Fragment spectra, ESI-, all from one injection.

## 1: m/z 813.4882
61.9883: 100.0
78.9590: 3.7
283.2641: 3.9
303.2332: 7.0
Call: No confident match or formula. Energy setting: 27.5.

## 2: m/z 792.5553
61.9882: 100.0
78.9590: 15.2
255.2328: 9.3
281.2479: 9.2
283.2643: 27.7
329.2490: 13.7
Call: The ion is C45H79NO8P-. Energy setting: 27.5.
Annotated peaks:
78.9590 = O3P-
281.2479 = C18H33O2-
283.2643 = C18H35O2-
329.2490 = C22H33O2-

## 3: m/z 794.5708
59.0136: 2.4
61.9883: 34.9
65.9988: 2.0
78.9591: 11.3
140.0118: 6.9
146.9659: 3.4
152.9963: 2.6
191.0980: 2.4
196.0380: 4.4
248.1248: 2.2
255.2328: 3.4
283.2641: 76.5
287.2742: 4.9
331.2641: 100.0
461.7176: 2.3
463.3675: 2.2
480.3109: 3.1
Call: phosphatidylethanolamine; PE 18:0_22:4; C45H82NO8P; [M-H]-. Energy setting: 27.5.
Annotated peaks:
78.9591 = O3P-
140.0118 = C2H7NO4P-
196.0380 = C5H11NO5P-
283.2641 = C18H35O2-
287.2742 = C21H35-
331.2641 = C22H35O2-

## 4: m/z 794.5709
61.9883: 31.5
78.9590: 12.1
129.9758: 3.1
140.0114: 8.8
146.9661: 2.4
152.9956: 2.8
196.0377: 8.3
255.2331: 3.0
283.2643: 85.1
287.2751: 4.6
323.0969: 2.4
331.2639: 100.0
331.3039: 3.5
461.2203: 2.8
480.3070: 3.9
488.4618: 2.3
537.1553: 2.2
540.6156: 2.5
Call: phosphatidylethanolamine; PE 18:0_22:4; C45H82NO8P; [M-H]-. Chain lengths come from the fragments; sn-positions and double-bond positions are open. Energy setting: 27.5.
Annotated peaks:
78.9590 = O3P-
140.0114 = C2H7NO4P-
196.0377 = C5H11NO5P-
283.2643 = C18H35O2-
287.2751 = C21H35-
331.2639 = C22H35O2-

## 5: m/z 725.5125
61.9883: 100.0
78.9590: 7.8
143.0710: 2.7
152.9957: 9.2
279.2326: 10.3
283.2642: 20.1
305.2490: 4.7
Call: Unknown. Energy setting: 27.5.

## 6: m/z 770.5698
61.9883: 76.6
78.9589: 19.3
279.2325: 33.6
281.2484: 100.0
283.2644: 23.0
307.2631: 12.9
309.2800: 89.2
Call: The ion is C43H81NO8P-. Class: Glycerophospholipids. Energy setting: 27.5.
Annotated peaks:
78.9589 = O3P-
279.2325 = C18H31O2-
281.2484 = C18H33O2-
283.2644 = C18H35O2-
307.2631 = C20H35O2-
309.2800 = C20H37O2-

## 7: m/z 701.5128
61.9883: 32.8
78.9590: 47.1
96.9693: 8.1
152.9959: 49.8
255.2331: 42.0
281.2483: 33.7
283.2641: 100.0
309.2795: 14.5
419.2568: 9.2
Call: phosphatidic acid; PA 36:1; C39H75O8P; [M-H]-. Sum composition; the individual chains are not resolved. Energy setting: 27.5.
Annotated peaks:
78.9590 = O3P-
96.9693 = H2O4P-
281.2483 = C18H33O2-
283.2641 = C18H35O2-
309.2795 = C20H37O2-
419.2568 = C21H40O6P-

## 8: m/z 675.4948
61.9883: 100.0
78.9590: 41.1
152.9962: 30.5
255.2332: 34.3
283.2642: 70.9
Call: PA 16:0_18:0, C37H73O8P, [M-H]-; phosphatidic acid by its class-specific fragments. Energy setting: 27.5.
Annotated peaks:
78.9590 = O3P-
283.2642 = C18H35O2-

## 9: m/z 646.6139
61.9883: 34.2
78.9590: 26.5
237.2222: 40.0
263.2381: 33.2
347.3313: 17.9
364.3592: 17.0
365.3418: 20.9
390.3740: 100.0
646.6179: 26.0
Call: The ion is C42H80NO3-. Class: Sphingolipids. Energy setting: 27.5.
Annotated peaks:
237.2222 = C16H29O-
263.2381 = C18H31O-
347.3313 = C24H43O-
364.3592 = C24H46NO-
365.3418 = C24H45O2-
390.3740 = C26H48NO-
646.6179 = C42H80NO3- precursor

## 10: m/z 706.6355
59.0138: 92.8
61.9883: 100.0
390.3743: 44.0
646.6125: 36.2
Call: The ion is C44H84NO5-. Energy setting: 27.5.
Annotated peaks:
59.0138 = C2H3O2-
390.3743 = C26H48NO-
646.6125 = C42H80NO3- (loss of C2H4O2)

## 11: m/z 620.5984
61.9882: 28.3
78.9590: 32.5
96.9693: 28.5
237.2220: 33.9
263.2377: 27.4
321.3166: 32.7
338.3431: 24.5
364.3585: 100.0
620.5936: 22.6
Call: The ion is C40H78NO3-. Class: Sphingolipids. Energy setting: 27.5.
Annotated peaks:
237.2220 = C16H29O-
263.2377 = C18H31O-
321.3166 = C22H41O-
338.3431 = C22H44NO-
364.3585 = C24H46NO-
620.5936 = C40H78NO3- precursor

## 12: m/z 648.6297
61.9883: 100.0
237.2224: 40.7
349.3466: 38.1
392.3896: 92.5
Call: The ion is C42H82NO3-. Class: Sphingolipids. Energy setting: 27.5.
Annotated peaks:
237.2224 = C16H29O-
349.3466 = C24H45O-
392.3896 = C26H50NO-

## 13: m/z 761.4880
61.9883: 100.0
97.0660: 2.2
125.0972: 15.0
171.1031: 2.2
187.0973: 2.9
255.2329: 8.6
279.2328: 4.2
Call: Not annotated. Energy setting: 27.5.

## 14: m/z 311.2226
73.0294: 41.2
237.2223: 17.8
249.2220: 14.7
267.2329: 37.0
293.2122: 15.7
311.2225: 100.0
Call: The ion is C18H31O4-. Energy setting: 27.5.
Annotated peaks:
73.0294 = C3H5O2-
237.2223 = C16H29O- (loss of C2H2O3)
249.2220 = C17H29O- (loss of CH2O3)
267.2329 = C17H31O2- (loss of CO2)
293.2122 = C18H29O3- (loss of H2O)
311.2225 = C18H31O4- precursor

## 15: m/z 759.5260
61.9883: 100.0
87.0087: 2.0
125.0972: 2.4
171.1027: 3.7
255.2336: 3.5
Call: No annotation. Energy setting: 27.5.

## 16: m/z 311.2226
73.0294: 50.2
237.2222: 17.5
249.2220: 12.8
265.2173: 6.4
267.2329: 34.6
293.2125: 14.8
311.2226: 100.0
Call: The ion is C18H31O4-. Energy setting: 27.5.
Annotated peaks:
73.0294 = C3H5O2-
237.2222 = C16H29O- (loss of C2H2O3)
249.2220 = C17H29O- (loss of CH2O3)
265.2173 = C17H29O2- (loss of CH2O2)
267.2329 = C17H31O2- (loss of CO2)
293.2125 = C18H29O3- (loss of H2O)
311.2226 = C18H31O4- precursor
